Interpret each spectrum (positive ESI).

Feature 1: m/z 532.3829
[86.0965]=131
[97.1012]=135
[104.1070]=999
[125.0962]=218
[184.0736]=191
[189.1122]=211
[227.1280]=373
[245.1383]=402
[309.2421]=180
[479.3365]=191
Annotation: Composition C28H54NO8+; not identified further. (p = 1.00). RT = 6.4 min.
Fragment ions: m/z 97.1012 C7H13+; m/z 125.0962 C8H13O+; m/z 184.0736 C9H12O4+•; m/z 189.1122 C9H17O4+; m/z 227.1280 C12H19O4+; m/z 245.1383 C12H21O5+; m/z 309.2421 C19H33O3+; m/z 479.3365 C28H47O6+

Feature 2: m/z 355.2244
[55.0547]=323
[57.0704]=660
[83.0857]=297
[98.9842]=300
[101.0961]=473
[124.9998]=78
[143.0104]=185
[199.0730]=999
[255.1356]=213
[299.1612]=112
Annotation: Ion C16H36O6P+, likely [M+H]+ of C16H35O6P; structure open. (p = 0.91). RT = 6.4 min.
Fragment ions: m/z 55.0547 C4H7+; m/z 57.0704 C4H9+; m/z 83.0857 C6H11+; m/z 98.9842 H4O4P+; m/z 101.0961 C6H13O+; m/z 124.9998 C2H6O4P+; m/z 143.0104 C2H8O5P+; m/z 199.0730 C6H16O5P+; m/z 255.1356 C10H24O5P+; m/z 299.1612 C12H28O6P+
Candidates for C16H35O6P [M+H]+, with the chance of each: CCCCOCCOP(=O)(OCCCC)OCCOCCCC (in silico): 21%; none of these: 79%

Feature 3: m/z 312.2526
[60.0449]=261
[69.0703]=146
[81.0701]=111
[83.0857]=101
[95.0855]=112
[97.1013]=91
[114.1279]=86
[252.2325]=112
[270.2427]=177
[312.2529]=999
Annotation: Composition C18H34NO3+; not identified further. (p = 0.99). RT = 6.4 min.
Fragment ions: m/z 60.0449 C2H6NO+; m/z 69.0703 C5H9+; m/z 81.0701 C6H9+; m/z 83.0857 C6H11+; m/z 95.0855 C7H11+; m/z 97.1013 C7H13+; m/z 114.1279 C7H16N+; m/z 252.2325 C16H30NO+; m/z 270.2427 C16H32NO2+; m/z 312.2529 C18H34NO3+ precursor

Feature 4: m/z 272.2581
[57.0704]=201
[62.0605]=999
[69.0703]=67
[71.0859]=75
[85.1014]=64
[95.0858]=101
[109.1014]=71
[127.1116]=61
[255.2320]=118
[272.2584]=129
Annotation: NAE 14:0, C16H33NO2, [M+H]+; N-acylethanolamine by its class-specific fragments. RT = 6.4 min.
Fragment ions: m/z 57.0704 C4H9+; m/z 62.0605 C2H8NO+; m/z 69.0703 C5H9+; m/z 71.0859 C5H11+; m/z 85.1014 C6H13+; m/z 95.0858 C7H11+; m/z 109.1014 C8H13+; m/z 127.1116 C8H15O+; m/z 255.2320 C16H31O2+; m/z 272.2584 C16H34NO2+ precursor

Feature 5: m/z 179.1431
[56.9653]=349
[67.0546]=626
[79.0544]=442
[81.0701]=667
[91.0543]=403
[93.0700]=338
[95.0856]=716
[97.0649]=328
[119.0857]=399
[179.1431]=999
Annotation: Composition C12H19O+; not identified further. (p = 0.99). RT = 6.5 min.
Fragment ions: m/z 67.0546 C5H7+; m/z 79.0544 C6H7+; m/z 81.0701 C6H9+; m/z 91.0543 C7H7+; m/z 93.0700 C7H9+; m/z 95.0856 C7H11+; m/z 97.0649 C6H9O+; m/z 119.0857 C9H11+; m/z 179.1431 C12H19O+ precursor

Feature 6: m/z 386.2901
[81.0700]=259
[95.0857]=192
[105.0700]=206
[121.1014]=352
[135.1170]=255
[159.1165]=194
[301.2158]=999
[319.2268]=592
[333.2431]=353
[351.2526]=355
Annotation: Composition C21H40NO5+; not identified further. (p = 1.00). RT = 6.5 min.
Fragment ions: m/z 81.0700 C6H9+; m/z 95.0857 C7H11+; m/z 105.0700 C8H9+; m/z 121.1014 C9H13+; m/z 135.1170 C10H15+; m/z 159.1165 C12H15+; m/z 301.2158 C20H29O2+; m/z 319.2268 C20H31O3+; m/z 333.2431 C21H33O3+; m/z 351.2526 C21H35O4+

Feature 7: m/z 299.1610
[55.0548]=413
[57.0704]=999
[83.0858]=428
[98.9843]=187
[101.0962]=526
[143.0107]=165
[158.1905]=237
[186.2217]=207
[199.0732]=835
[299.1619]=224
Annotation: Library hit: Bis(2-butoxyethyl) hydrogen phosphate; C12H27O6P; [M+H]+; CCCCOCCOP(=O)(O)OCCOCCCC. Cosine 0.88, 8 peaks. RT = 6.5 min.
Fragment ions: m/z 55.0548 C4H7+; m/z 57.0704 C4H9+; m/z 83.0858 C6H11+; m/z 98.9843 H4O4P+; m/z 101.0962 C6H13O+; m/z 143.0107 C2H8O5P+; m/z 199.0732 C6H16O5P+; m/z 299.1619 C12H28O6P+ precursor

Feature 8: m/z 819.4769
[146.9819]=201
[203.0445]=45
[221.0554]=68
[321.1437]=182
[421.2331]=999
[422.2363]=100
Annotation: Composition C36H78NaO14P2+; not identified further. Likely class: Organic phosphoric acids and derivatives. (p = 0.99). RT = 6.5 min.
Fragment ions: m/z 221.0554 C6H15NaO5P+; m/z 321.1437 C12H27NaO6P+

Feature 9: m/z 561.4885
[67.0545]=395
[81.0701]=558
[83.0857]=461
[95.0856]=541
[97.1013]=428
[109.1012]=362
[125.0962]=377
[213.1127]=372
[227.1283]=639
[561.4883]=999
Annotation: Tentative composition C36H65O4+. (p = 0.64). RT = 6.6 min.
Fragment ions: m/z 67.0545 C5H7+; m/z 81.0701 C6H9+; m/z 83.0857 C6H11+; m/z 95.0856 C7H11+; m/z 97.1013 C7H13+; m/z 109.1012 C8H13+; m/z 125.0962 C8H13O+; m/z 213.1127 C11H17O4+; m/z 227.1283 C12H19O4+; m/z 561.4883 C36H65O4+ precursor

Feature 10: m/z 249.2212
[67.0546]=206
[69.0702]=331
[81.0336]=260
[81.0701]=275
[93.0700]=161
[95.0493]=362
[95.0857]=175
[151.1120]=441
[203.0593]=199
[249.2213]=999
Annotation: Composition C17H29O+; not identified further. (p = 1.00). RT = 6.6 min.
Fragment ions: m/z 67.0546 C5H7+; m/z 69.0702 C5H9+; m/z 81.0336 C5H5O+; m/z 81.0701 C6H9+; m/z 93.0700 C7H9+; m/z 95.0493 C6H7O+; m/z 95.0857 C7H11+; m/z 151.1120 C10H15O+; m/z 249.2213 C17H29O+ precursor

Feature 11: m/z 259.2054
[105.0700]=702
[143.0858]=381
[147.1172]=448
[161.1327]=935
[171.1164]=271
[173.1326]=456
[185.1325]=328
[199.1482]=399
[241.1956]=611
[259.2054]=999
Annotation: Composition C18H27O+; not identified further. Likely class: Fatty Acyls. (p = 1.00). RT = 6.6 min.
Fragment ions: m/z 105.0700 C8H9+; m/z 143.0858 C11H11+; m/z 147.1172 C11H15+; m/z 161.1327 C12H17+; m/z 171.1164 C13H15+; m/z 173.1326 C13H17+; m/z 185.1325 C14H17+; m/z 199.1482 C15H19+; m/z 241.1956 C18H25+; m/z 259.2054 C18H27O+ precursor

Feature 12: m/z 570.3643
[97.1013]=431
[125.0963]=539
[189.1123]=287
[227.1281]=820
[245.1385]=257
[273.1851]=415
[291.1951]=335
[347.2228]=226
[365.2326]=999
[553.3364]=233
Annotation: Ion C30H52NO9+, likely [M+NH4]+ of C30H48O9; structure open. (p = 0.98). RT = 6.8 min.
Fragment ions: m/z 97.1013 C7H13+; m/z 125.0963 C8H13O+; m/z 189.1123 C9H17O4+; m/z 227.1281 C12H19O4+; m/z 245.1385 C12H21O5+; m/z 273.1851 C18H25O2+; m/z 291.1951 C18H27O3+; m/z 347.2228 C21H31O4+; m/z 365.2326 C21H33O5+; m/z 553.3364 C30H49O9+

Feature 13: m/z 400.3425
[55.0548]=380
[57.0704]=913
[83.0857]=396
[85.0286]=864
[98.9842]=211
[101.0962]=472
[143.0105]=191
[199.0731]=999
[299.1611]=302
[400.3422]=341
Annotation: acylcarnitine; CAR 16:0; C23H45NO4; [M+H]+. RT = 6.8 min.
Fragment ions: m/z 55.0548 C4H7+; m/z 57.0704 C4H9+; m/z 83.0857 C6H11+; m/z 85.0286 C4H5O2+; m/z 101.0962 C6H13O+; m/z 400.3422 C23H46NO4+ precursor

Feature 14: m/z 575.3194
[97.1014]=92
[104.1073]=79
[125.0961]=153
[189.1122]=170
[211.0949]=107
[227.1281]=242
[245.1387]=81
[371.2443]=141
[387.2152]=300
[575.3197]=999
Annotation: Ion C30H48NaO9+, likely [M+Na]+ of C30H48O9; structure open. Another ion of the same compound would help confirm this. (p = 0.90). RT = 6.8 min.
Fragment ions: m/z 97.1014 C7H13+; m/z 125.0961 C8H13O+; m/z 189.1122 C9H17O4+; m/z 211.0949 C9H16NaO4+; m/z 227.1281 C12H19O4+; m/z 245.1387 C12H21O5+; m/z 371.2443 C20H35O6+; m/z 575.3197 C30H48NaO9+ precursor

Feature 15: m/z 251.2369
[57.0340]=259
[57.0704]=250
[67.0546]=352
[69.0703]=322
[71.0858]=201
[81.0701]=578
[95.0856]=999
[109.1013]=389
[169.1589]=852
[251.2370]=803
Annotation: Composition C17H31O+; not identified further. Likely class: Organooxygen compounds. (p = 1.00). RT = 6.8 min.
Fragment ions: m/z 57.0340 C3H5O+; m/z 57.0704 C4H9+; m/z 67.0546 C5H7+; m/z 69.0703 C5H9+; m/z 71.0858 C5H11+; m/z 81.0701 C6H9+; m/z 95.0856 C7H11+; m/z 109.1013 C8H13+; m/z 169.1589 C11H21O+; m/z 251.2370 C17H31O+ precursor

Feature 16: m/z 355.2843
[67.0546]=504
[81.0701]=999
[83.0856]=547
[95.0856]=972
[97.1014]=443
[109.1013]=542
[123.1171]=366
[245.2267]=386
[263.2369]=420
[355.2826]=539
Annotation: Composition C21H39O4+; not identified further. (p = 1.00). RT = 6.9 min.
Fragment ions: m/z 67.0546 C5H7+; m/z 81.0701 C6H9+; m/z 83.0856 C6H11+; m/z 95.0856 C7H11+; m/z 97.1014 C7H13+; m/z 109.1013 C8H13+; m/z 123.1171 C9H15+; m/z 245.2267 C18H29+; m/z 263.2369 C18H31O+; m/z 355.2826 C21H39O4+ precursor

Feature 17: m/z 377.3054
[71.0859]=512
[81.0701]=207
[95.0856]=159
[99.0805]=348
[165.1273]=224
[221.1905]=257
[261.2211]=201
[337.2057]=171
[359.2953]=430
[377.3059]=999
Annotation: Composition C24H41O3+; not identified further. (p = 0.96). RT = 6.9 min.
Fragment ions: m/z 71.0859 C5H11+; m/z 81.0701 C6H9+; m/z 95.0856 C7H11+; m/z 99.0805 C6H11O+; m/z 165.1273 C11H17O+; m/z 221.1905 C15H25O+; m/z 261.2211 C18H29O+; m/z 359.2953 C24H39O2+; m/z 377.3059 C24H41O3+ precursor

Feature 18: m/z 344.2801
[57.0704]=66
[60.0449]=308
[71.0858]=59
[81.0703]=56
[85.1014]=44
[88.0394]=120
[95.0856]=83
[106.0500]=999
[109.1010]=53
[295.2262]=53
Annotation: [M+H]+ of Ser-C16:0 (C19H37NO4); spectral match. CCCCCCCCCCCCCCCC(=O)NC(CO)C(=O)O Chain isomers are possible. RT = 6.9 min.
Fragment ions: m/z 57.0704 C4H9+; m/z 60.0449 C2H6NO+; m/z 71.0858 C5H11+; m/z 81.0703 C6H9+; m/z 85.1014 C6H13+; m/z 88.0394 C3H6NO2+; m/z 95.0856 C7H11+; m/z 106.0500 C3H8NO3+; m/z 109.1010 C8H13+

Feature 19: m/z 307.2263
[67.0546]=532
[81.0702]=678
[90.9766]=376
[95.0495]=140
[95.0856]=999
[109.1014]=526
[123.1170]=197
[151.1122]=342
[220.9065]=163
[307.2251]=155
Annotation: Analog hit: FA 18:2;O methyl ester | [M+H-H2O]+ | delta +13.9793 | +O -H2. Ion formula C19H31O3+. Likely change: CH2 oxidized to a carbonyl. The link is tentative. RT = 6.9 min.
Fragment ions: m/z 67.0546 C5H7+; m/z 81.0702 C6H9+; m/z 95.0495 C6H7O+; m/z 95.0856 C7H11+; m/z 109.1014 C8H13+; m/z 123.1170 C9H15+; m/z 151.1122 C10H15O+; m/z 307.2251 C19H31O3+ precursor

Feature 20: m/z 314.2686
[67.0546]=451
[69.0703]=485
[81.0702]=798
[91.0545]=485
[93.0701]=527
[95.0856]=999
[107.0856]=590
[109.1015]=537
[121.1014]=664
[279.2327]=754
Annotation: Composition C18H36NO3+; not identified further. (p = 1.00). RT = 7.0 min.
Fragment ions: m/z 67.0546 C5H7+; m/z 69.0703 C5H9+; m/z 81.0702 C6H9+; m/z 91.0545 C7H7+; m/z 93.0701 C7H9+; m/z 95.0856 C7H11+; m/z 107.0856 C8H11+; m/z 109.1015 C8H13+; m/z 121.1014 C9H13+; m/z 279.2327 C18H31O2+
